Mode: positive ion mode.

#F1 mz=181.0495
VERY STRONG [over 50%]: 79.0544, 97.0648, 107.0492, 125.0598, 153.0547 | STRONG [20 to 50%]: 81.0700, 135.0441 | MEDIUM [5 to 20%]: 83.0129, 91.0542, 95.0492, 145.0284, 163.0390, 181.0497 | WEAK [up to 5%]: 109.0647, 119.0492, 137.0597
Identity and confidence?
Ion formula C9H9O4+; adduct and structure open. tR 28 s.
Assigned peaks: 79.0544 C6H7+; 81.0700 C6H9+ (loss of C3O4); 83.0129 C4H3O2+ (loss of C5H6O2); 91.0542 C7H7+ (loss of C2H2O4); 95.0492 C6H7O+ (loss of C3H2O3); 97.0648 C6H9O+ (loss of C3O3); 107.0492 C7H7O+ (loss of C2H2O3); 109.0647 C7H9O+ (loss of C2O3); 125.0598 C7H9O2+ (loss of C2O2); 135.0441 C8H7O2+ (loss of CH2O2); 137.0597 C8H9O2+ (loss of CO2); 145.0284 C9H5O2+ (loss of 2 H2O); 153.0547 C8H9O3+ (loss of CO); 163.0390 C9H7O3+ (loss of H2O); 181.0497 C9H9O4+ (precursor)

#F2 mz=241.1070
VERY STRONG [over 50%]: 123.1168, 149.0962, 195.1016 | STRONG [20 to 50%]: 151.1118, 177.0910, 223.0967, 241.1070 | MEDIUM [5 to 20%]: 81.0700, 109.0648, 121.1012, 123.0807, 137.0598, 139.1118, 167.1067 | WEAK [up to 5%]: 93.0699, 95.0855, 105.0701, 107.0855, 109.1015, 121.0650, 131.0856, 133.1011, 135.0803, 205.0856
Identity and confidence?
Ion C12H17O5+, likely [M+H]+ of C12H16O5; structure open. tR 28 s.
Assigned peaks: 81.0700 C6H9+; 107.0855 C8H11+; 109.0648 C7H9O+; 121.1012 C9H13+; 123.0807 C8H11O+; 123.1168 C9H15+; 137.0598 C8H9O2+; 139.1118 C9H15O+; 149.0962 C10H13O+ (loss of C2H4O4); 151.1118 C10H15O+ (loss of C2H2O4); 167.1067 C10H15O2+ (loss of C2H2O3); 177.0910 C11H13O2+ (loss of CH2O2 + H2O); 195.1016 C11H15O3+ (loss of CH2O2); 223.0967 C12H15O4+ (loss of H2O); 241.1070 C12H17O5+ (precursor)

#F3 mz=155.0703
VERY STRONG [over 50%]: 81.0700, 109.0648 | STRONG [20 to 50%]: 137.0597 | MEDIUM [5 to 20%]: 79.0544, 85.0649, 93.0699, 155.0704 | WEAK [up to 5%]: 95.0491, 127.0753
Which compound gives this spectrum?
Ion formula C8H11O3+; adduct and structure open. tR 29 s.
Assigned peaks: 79.0544 C6H7+ (loss of C2H4O3); 81.0700 C6H9+ (loss of C2H2O3); 85.0649 C5H9O+ (loss of C3H2O2); 93.0699 C7H9+ (loss of CH2O3); 95.0491 C6H7O+ (loss of C2H4O2); 109.0648 C7H9O+ (loss of CH2O2); 127.0753 C7H11O2+ (loss of CO); 137.0597 C8H9O2+ (loss of H2O); 155.0704 C8H11O3+ (precursor)

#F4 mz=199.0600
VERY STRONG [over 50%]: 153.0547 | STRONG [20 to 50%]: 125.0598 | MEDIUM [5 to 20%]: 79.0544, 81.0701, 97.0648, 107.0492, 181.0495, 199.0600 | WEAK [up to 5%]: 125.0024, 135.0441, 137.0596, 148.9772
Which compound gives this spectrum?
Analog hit: 4,6,8-trihydroxy-3-methyl-3,4-dihydroisochromen-1-one | CC1OC(=O)c2c(O)cc(O)cc2C1O | [M+H]+ | delta -12.0000 | -C. Likely C9H10O5, observed as [M+H]+. Treat the relationship as a lead only. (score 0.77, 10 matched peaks). tR 29 s.
Assigned peaks: 79.0544 C6H7+; 81.0701 C6H9+; 97.0648 C6H9O+; 107.0492 C7H7O+ (loss of C2H4O4); 125.0598 C7H9O2+ (loss of C2H2O3); 135.0441 C8H7O2+ (loss of CH2O2 + H2O); 137.0596 C8H9O2+ (loss of CH2O3); 153.0547 C8H9O3+ (loss of CH2O2); 181.0495 C9H9O4+ (loss of H2O); 199.0600 C9H11O5+ (precursor)

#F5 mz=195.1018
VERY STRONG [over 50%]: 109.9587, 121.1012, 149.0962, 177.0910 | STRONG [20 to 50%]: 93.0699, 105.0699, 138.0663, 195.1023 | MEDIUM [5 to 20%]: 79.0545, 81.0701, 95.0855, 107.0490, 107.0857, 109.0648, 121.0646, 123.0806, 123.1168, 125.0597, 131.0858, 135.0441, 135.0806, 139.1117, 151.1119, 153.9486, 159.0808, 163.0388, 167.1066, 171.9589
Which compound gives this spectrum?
Ion formula C11H15O3+; adduct and structure open. tR 30 s.
Assigned peaks: 79.0545 C6H7+; 81.0701 C6H9+; 93.0699 C7H9+; 95.0855 C7H11+; 105.0699 C8H9+ (loss of C3H6O3); 107.0490 C7H7O+ (loss of C4H8O2); 107.0857 C8H11+ (loss of C3H4O3); 109.0648 C7H9O+ (loss of C4H6O2); 121.0646 C8H9O+ (loss of C3H6O2); 121.1012 C9H13+ (loss of C2H2O3); 123.0806 C8H11O+ (loss of C3H4O2); 123.1168 C9H15+ (loss of C2O3); 125.0597 C7H9O2+ (loss of C4H6O); 131.0858 C10H11+ (loss of CH2O2 + H2O); 135.0441 C8H7O2+ (loss of C3H8O); 135.0806 C9H11O+ (loss of C2H4O2); 139.1117 C9H15O+ (loss of C2O2); 149.0962 C10H13O+ (loss of CH2O2); 151.1119 C10H15O+ (loss of CO2); 159.0808 C11H11O+ (loss of 2 H2O); 167.1066 C10H15O2+ (loss of CO); 177.0910 C11H13O2+ (loss of H2O); 195.1023 C11H15O3+ (precursor)

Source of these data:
Mass spectrometer: Q Exactive
Study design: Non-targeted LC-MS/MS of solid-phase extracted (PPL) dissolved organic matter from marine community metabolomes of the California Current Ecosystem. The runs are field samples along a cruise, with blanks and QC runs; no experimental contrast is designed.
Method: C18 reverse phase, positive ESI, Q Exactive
Run type: pooled QC
Title: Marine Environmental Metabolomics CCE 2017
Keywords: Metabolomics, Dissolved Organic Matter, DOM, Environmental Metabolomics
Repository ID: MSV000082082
